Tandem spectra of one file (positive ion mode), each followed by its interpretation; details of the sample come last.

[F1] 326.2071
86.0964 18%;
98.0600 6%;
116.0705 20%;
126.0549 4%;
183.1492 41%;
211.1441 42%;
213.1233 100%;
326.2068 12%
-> Ion C16H28N3O4+, likely [M+H]+ of C16H27N3O4; structure open. Class: Polypeptides. Confidence 0.98. RT = 0.9 min.
Peak assignments: 326.2068 precursor | 213.1233 C10H17N2O3+ | 211.1441 C11H19N2O2+ | 183.1492 C10H19N2O+ | 126.0549 C6H8NO2+ | 116.0705 C5H10NO2+ | 98.0600 C5H8NO+ | 86.0964 C5H12N+
Ranked candidates for C16H27N3O4 [M+H]+: Ile-Pro-Pro, CCC(C)C(N)C(=O)N1CCCC1C(=O)N1CCCC1C(=O)O: 47% | Leu-Pro-Pro, CC(C)CC(N)C(=O)N1CCCC1C(=O)N1CCCC1C(=O)O: 32% | not listed: 21%

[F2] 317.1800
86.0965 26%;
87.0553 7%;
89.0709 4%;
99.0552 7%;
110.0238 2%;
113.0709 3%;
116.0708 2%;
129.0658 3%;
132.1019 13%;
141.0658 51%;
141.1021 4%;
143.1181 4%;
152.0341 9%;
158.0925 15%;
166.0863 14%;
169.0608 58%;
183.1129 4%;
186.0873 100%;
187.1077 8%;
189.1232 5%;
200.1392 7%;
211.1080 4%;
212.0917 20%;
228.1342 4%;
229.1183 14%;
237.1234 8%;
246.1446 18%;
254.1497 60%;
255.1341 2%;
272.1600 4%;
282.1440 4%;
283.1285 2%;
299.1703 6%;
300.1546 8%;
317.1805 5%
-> Ion C13H25N4O5+, likely [M+H]+ of C13H24N4O5; structure open. Class: Polypeptides. Confidence 1.00. RT = 0.9 min.
Peak assignments: 317.1805 precursor | 300.1546 C13H22N3O5+ (loss of NH3) | 299.1703 C13H23N4O4+ (loss of H2O) | 254.1497 C12H20N3O3+ (loss of CH5NO2) | 246.1446 C10H20N3O4+ (loss of C3H5NO) | 237.1234 C12H17N2O3+ (loss of CH8N2O2) | 229.1183 C10H17N2O4+ (loss of C3H8N2O) | 212.0917 C10H14NO4+ | 200.1392 C9H18N3O2+ | 189.1232 C8H17N2O3+ | 187.1077 C8H15N2O3+ | 186.0873 C7H12N3O3+ | 169.0608 C7H9N2O3+ | 166.0863 C9H12NO2+ | 158.0925 C6H12N3O2+ | 152.0341 C7H6NO3+ | 141.1021 C7H13N2O+ | 141.0658 C6H9N2O2+ | 132.1019 C6H14NO2+ | 99.0552 C4H7N2O+ | 87.0553 C3H7N2O+ | 86.0965 C5H12N+
Ranked candidates for C13H24N4O5 [M+H]+: Ala-Asn-Leu, CC(C)CC(NC(=O)C(CC(N)=O)NC(=O)C(C)N)C(=O)O: 14% | Ala-Asn-Ile, CCC(C)C(NC(=O)C(CC(N)=O)NC(=O)C(C)N)C(=O)O: 7% | not listed: 79%

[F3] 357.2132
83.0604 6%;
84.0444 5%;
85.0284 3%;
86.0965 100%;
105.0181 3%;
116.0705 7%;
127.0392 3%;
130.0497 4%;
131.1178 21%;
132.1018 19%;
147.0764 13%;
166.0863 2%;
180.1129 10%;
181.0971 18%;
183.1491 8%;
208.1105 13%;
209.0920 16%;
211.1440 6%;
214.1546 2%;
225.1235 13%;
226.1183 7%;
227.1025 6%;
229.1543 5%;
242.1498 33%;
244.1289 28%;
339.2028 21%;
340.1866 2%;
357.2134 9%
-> Ion C16H29N4O5+, likely [M+H]+ of C16H28N4O5; structure open. Confidence 0.97. RT = 0.9 min.
Peak assignments: 357.2134 precursor | 339.2028 C16H27N4O4+ (loss of H2O) | 244.1289 C10H18N3O4+ | 242.1498 C11H20N3O3+ | 229.1543 C11H21N2O3+ | 227.1025 C10H15N2O4+ | 226.1183 C10H16N3O3+ | 225.1235 C11H17N2O3+ | 211.1440 C11H19N2O2+ | 209.0920 C10H13N2O3+ | 208.1105 C12H16O3+• | 183.1491 C10H19N2O+ | 181.0971 C9H13N2O2+ | 180.1129 C9H14N3O+ | 147.0764 C5H11N2O3+ | 132.1018 C6H14NO2+ | 131.1178 C6H15N2O+ | 116.0705 C5H10NO2+ | 86.0965 C5H12N+ | 84.0444 C4H6NO+ | 83.0604 C4H7N2+
Ranked candidates for C16H28N4O5 [M+H]+: Gln-Pro-Leu, CC(C)CC(NC(=O)C1CCCN1C(=O)C(N)CCC(N)=O)C(=O)O: 27% | Gln-Pro-Ile, CCC(C)C(NC(=O)C1CCCN1C(=O)C(N)CCC(N)=O)C(=O)O: 15% | not listed: 58%

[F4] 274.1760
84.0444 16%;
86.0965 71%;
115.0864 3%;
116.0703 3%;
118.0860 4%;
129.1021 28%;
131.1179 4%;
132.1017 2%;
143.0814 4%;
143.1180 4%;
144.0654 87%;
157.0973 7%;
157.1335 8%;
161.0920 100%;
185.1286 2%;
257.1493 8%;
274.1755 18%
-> Ion C12H24N3O4+, likely [M+H]+ of C12H23N3O4; structure open. Class: Carboxylic acids and derivatives. Confidence 0.99. RT = 0.9 min.
Peak assignments: 274.1755 precursor | 257.1493 C12H21N2O4+ (loss of NH3) | 161.0920 C6H13N2O3+ | 157.1335 C8H17N2O+ | 157.0973 C7H13N2O2+ | 144.0654 C6H10NO3+ | 131.1179 C6H15N2O+ | 129.1021 C6H13N2O+ | 86.0965 C5H12N+ | 84.0444 C4H6NO+
Ranked candidates for C12H23N3O4 [M+H]+: COC(=O)C(CCC(N)=O)NC(=O)C(N)CC(C)C (in silico): 13% | CCC(C)C(N)C(=O)NC(CCC(N)=O)C(=O)OC (in silico): 5% | not listed: 82%

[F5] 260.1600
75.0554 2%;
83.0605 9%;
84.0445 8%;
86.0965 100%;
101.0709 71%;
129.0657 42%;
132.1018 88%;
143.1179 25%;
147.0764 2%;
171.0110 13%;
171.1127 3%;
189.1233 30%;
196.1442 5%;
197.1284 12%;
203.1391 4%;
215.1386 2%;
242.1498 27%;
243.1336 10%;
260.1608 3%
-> Ion C11H22N3O4+, likely [M+H]+ of C11H21N3O4; structure open. Class: Polypeptides. Confidence 0.97. RT = 0.9 min.
Peak assignments: 260.1608 precursor | 243.1336 C11H19N2O4+ (loss of NH3) | 242.1498 C11H20N3O3+ (loss of H2O) | 197.1284 C10H17N2O2+ (loss of CH5NO2) | 196.1442 C10H18N3O+ (loss of CH2O2 + H2O) | 189.1233 C8H17N2O3+ (loss of C3H5NO) | 143.1179 C7H15N2O+ | 132.1018 C6H14NO2+ | 129.0657 C5H9N2O2+ | 101.0709 C4H9N2O+ | 86.0965 C5H12N+ | 84.0445 C4H6NO+ | 83.0605 C4H7N2+
Ranked candidates for C11H21N3O4 [M+H]+: Ala-Gly-Leu, CC(C)CC(NC(=O)CNC(=O)C(C)N)C(=O)O: 45% | Ala-Gly-Ile, CCC(C)C(NC(=O)CNC(=O)C(C)N)C(=O)O: 7% | not listed: 48%

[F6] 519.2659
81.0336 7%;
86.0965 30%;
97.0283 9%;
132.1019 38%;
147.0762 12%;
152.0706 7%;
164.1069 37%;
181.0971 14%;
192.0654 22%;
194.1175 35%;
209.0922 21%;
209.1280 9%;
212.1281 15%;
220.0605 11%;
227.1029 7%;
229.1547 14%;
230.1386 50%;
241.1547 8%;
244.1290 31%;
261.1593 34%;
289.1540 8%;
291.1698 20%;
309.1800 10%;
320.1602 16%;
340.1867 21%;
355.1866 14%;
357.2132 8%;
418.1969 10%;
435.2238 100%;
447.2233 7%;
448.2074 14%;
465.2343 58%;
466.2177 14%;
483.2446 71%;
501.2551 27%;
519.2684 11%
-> Ion C22H39N4O10+, likely [M+H]+ of C22H38N4O10; structure open. Class: Carboxylic acids and derivatives. Confidence 0.98. RT = 0.9 min.
Peak assignments: 519.2684 precursor | 501.2551 C22H37N4O9+ (loss of H2O) | 483.2446 C22H35N4O8+ (loss of 2 H2O) | 466.2177 C22H32N3O8+ (loss of 2 H2O + NH3) | 465.2343 C22H33N4O7+ (loss of 3 H2O) | 448.2074 C22H30N3O7+ (loss of H9NO3) | 418.1969 C21H28N3O6+ | 357.2132 C16H29N4O5+ | 355.1866 C17H27N2O6+ | 340.1867 C16H26N3O5+ | 320.1602 C18H24O5+• | 309.1800 C16H25N2O4+ | 291.1698 C16H23N2O3+ | 261.1593 C15H21N2O2+ | 244.1290 C10H18N3O4+ | 241.1547 C12H21N2O3+ | 230.1386 C11H20NO4+ | 229.1547 C11H21N2O3+ | 227.1029 C10H15N2O4+ | 220.0605 C11H10NO4+ | 212.1281 C11H18NO3+ | 209.1280 C11H17N2O2+ | 209.0922 C10H13N2O3+ | 194.1175 C11H16NO2+ | 192.0654 C10H10NO3+ | 181.0971 C9H13N2O2+ | 164.1069 C10H14NO+ | 152.0706 C8H10NO2+ | 147.0762 C5H11N2O3+ | 132.1019 C6H14NO2+ | 97.0283 C5H5O2+ | 86.0965 C5H12N+ | 81.0336 C5H5O+

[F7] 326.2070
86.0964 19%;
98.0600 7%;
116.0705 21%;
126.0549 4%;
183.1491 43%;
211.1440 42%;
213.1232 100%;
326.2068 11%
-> Ion C16H28N3O4+, likely [M+H]+ of C16H27N3O4; structure open. Class: Polypeptides. Confidence 0.98. RT = 1.0 min.
Peak assignments: 326.2068 precursor | 213.1232 C10H17N2O3+ | 211.1440 C11H19N2O2+ | 183.1491 C10H19N2O+ | 126.0549 C6H8NO2+ | 116.0705 C5H10NO2+ | 98.0600 C5H8NO+ | 86.0964 C5H12N+
Ranked candidates for C16H27N3O4 [M+H]+: Ile-Pro-Pro, CCC(C)C(N)C(=O)N1CCCC1C(=O)N1CCCC1C(=O)O: 47% | Leu-Pro-Pro, CC(C)CC(N)C(=O)N1CCCC1C(=O)N1CCCC1C(=O)O: 32% | not listed: 21%

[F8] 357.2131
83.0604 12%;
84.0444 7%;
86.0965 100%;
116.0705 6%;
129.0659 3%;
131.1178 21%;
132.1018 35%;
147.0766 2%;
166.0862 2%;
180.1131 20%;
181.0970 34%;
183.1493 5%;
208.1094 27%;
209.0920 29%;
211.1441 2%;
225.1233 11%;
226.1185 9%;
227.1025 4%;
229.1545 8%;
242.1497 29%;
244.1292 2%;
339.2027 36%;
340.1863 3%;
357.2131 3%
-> Ion C16H29N4O5+, likely [M+H]+ of C16H28N4O5; structure open. Confidence 1.00. RT = 1.0 min.
Peak assignments: 357.2131 precursor | 339.2027 C16H27N4O4+ (loss of H2O) | 242.1497 C11H20N3O3+ | 229.1545 C11H21N2O3+ | 227.1025 C10H15N2O4+ | 226.1185 C10H16N3O3+ | 225.1233 C11H17N2O3+ | 209.0920 C10H13N2O3+ | 183.1493 C10H19N2O+ | 181.0970 C9H13N2O2+ | 180.1131 C9H14N3O+ | 132.1018 C6H14NO2+ | 131.1178 C6H15N2O+ | 116.0705 C5H10NO2+ | 86.0965 C5H12N+ | 84.0444 C4H6NO+ | 83.0604 C4H7N2+
Ranked candidates for C16H28N4O5 [M+H]+: Gln-Pro-Leu, CC(C)CC(NC(=O)C1CCCN1C(=O)C(N)CCC(N)=O)C(=O)O: 27% | Gln-Pro-Ile, CCC(C)C(NC(=O)C1CCCN1C(=O)C(N)CCC(N)=O)C(=O)O: 15% | not listed: 58%

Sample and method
Organism or sample type: Zea mays, Bacillus subtilis
Mass spectrometer: Q-Exactive
Preparation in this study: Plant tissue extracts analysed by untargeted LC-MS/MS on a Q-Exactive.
This injection: time: time point T2; material: seed
Title: Corn Time Laps II
Tags: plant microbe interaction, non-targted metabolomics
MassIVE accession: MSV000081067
